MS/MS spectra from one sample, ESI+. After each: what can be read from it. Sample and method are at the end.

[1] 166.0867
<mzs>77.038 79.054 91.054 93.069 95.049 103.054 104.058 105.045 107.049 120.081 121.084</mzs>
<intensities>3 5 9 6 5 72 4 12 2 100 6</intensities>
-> Level 2: Phenylalanine | C9H11NO2 | [M+H]+ | NC(Cc1ccccc1)C(=O)O. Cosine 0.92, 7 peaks. Elutes at 0.4 min.
Assigned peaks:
- 120.081 C8H10N+ phenylalanine immonium
- 103.054 C8H7+ loss of CH5NO2
- 95.049 C6H7O+ loss of C3H5NO
- 93.069 C7H9+ loss of C2H3NO2
- 91.054 C7H7+ benzyl/tropylium
- 79.054 C6H7+ loss of C3H5NO2

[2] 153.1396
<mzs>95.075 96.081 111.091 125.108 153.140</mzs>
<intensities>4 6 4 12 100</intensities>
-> The ion is C9H17N2+. Elutes at 12.1 min.
Assigned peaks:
- 153.140 precursor
- 125.108 C7H13N2+ loss of C2H4
- 111.091 C6H11N2+ loss of C3H6
- 96.081 C6H10N+ loss of C3H7N

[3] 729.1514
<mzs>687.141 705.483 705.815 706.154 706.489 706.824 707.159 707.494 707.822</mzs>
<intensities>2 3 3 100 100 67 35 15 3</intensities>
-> No confident match or formula. Elutes at 11.9 min.

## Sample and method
Organism: Homo sapiens
Mass spectrometer: impact
Preparation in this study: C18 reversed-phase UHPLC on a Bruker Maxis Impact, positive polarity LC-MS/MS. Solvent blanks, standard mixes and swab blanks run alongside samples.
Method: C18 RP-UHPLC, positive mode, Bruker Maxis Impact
Material: Urine
Study: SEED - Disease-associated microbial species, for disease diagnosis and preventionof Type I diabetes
